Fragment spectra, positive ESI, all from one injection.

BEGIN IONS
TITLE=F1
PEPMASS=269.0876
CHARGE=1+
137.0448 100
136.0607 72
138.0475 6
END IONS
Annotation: Inosine, O=c1nc[nH]c2c1ncn2C1OC(CO)C(O)C1O; C10H12N4O5, [M+H]+. No standard was run. Class: Purine nucleosides. Observed at 1.1 min.
Annotated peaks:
- 137.0448 C5H5N4O+
Ranked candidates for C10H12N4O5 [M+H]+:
- Inosine, O=c1nc[nH]c2c1ncn2C1OC(CO)C(O)C1O, p=91%
- none of these, p=9%

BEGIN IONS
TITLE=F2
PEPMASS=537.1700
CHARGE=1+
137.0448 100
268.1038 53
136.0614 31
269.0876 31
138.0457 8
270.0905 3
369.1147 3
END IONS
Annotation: The ion is C20H25N8O10+. Class: Purine nucleosides. Observed at 1.1 min.
Annotated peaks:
- 137.0448 C5H5N4O+
- 136.0614 C5H6N5+
Ranked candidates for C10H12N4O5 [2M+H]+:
- Inosine, O=c1nc[nH]c2c1ncn2C1OC(CO)C(O)C1O, p=30%
- none of these, p=70%

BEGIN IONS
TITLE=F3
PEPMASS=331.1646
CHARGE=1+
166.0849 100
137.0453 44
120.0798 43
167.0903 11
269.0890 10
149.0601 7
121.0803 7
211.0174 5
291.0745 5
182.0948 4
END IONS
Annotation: The ion is C18H23N2O4+. Class: Carboxylic acids and derivatives. Observed at 1.1 min.
Annotated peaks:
- 269.0890 C15H13N2O3+
- 166.0849 C9H12NO2+
- 137.0453 C7H7NO2+•
- 120.0798 C8H10N+

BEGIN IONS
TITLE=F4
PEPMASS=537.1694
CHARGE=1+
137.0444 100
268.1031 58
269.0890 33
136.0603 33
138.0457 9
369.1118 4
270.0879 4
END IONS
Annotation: The ion is C20H25N8O10+. Class: Purine nucleosides. Observed at 1.1 min.
Annotated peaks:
- 369.1118 C13H17N6O7+
- 268.1031 C10H14N5O4+
Ranked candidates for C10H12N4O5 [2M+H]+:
- Inosine, O=c1nc[nH]c2c1ncn2C1OC(CO)C(O)C1O, p=30%
- none of these, p=70%

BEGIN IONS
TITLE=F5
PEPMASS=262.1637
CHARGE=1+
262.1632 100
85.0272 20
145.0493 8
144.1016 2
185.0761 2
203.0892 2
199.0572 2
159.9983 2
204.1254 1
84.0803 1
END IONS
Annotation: CAR 5:0;O, C12H23NO5, [M+H]+; acylcarnitine by its class-specific fragments. Observed at 1.2 min.
Annotated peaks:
- 262.1632 C12H24NO5+ precursor
- 203.0892 C9H15O5+
- 145.0493 C6H9O4+
- 144.1016 C7H14NO2+
- 85.0272 C4H5O2+
- 84.0803 C5H10N+

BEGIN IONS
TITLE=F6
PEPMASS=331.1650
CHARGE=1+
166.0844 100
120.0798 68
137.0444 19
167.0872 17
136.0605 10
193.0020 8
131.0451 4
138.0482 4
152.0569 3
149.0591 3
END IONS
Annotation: The ion is C18H23N2O4+. Class: Carboxylic acids and derivatives. Observed at 1.2 min.
Annotated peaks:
- 166.0844 C9H12NO2+
- 136.0605 C4H10NO4+
- 131.0451 C4H7N2O3+
- 120.0798 C8H10N+

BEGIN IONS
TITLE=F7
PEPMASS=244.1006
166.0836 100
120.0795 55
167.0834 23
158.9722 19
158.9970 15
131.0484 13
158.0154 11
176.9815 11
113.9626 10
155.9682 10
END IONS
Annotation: Unassigned. Observed at 1.2 min.

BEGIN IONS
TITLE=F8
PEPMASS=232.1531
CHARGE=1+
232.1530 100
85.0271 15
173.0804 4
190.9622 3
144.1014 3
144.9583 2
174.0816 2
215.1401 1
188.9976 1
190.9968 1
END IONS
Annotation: [M+H]+ of CAR 4:0, C11H21NO4 (rule-based lipid annotation). Branching and the place of the chain on the backbone are not determined. Observed at 1.3 min.
Annotated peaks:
- 232.1530 C11H22NO4+ precursor
- 173.0804 C8H13O4+
- 144.1014 C7H14NO2+
- 85.0271 C4H5O2+

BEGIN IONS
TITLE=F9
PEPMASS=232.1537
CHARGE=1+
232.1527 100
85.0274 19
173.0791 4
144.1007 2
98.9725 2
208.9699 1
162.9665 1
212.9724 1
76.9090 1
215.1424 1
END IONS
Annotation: CAR 4:0, C11H21NO4, [M+H]+; acylcarnitine by its class-specific fragments. The spectrum gives chain length, not branching or attachment site. Observed at 1.3 min.
Annotated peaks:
- 232.1527 C11H22NO4+ precursor
- 173.0791 C8H13O4+
- 144.1007 C7H14NO2+
- 85.0274 C4H5O2+

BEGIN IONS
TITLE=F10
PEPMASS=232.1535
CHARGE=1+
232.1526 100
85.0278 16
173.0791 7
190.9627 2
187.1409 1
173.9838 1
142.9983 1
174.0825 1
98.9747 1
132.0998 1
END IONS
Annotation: acylcarnitine; CAR 4:0; C11H21NO4; [M+H]+. Branching and the place of the chain on the backbone are not determined. Observed at 1.4 min.
Annotated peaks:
- 232.1526 C11H22NO4+ precursor
- 173.0791 C8H13O4+
- 132.0998 C6H14NO2+
- 85.0278 C4H5O2+

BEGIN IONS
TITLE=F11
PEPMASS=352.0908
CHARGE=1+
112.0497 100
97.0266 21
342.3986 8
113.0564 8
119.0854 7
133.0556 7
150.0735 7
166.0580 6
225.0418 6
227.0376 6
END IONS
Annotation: Formula C16H15F2N3O2S ([M+H]+), rings plus double bonds: 10. No structure assigned. Observed at 1.8 min.
Annotated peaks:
- 133.0556 C5H7F2N2+

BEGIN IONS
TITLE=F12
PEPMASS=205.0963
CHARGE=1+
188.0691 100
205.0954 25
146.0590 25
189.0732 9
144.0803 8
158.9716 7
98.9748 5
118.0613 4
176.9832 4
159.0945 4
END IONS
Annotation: [M+H]+ of Tryptophan (C11H12N2O2); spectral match. NC(Cc1c[nH]c2ccccc12)C(=O)O The isomer O=C(O)CNCc1c[nH]c2ccccc12 fits about as well. Compound class: Indoles and derivatives. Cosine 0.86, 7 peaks. Observed at 2.1 min.
Annotated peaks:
- 205.0954 C11H13N2O2+ precursor
- 188.0691 C11H10NO2+
- 146.0590 C9H8NO+
- 144.0803 C10H10N+

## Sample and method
Organism or sample type: Mus musculus
Mass spectrometer: maXis
Health: autism spectrum disorder model
Title: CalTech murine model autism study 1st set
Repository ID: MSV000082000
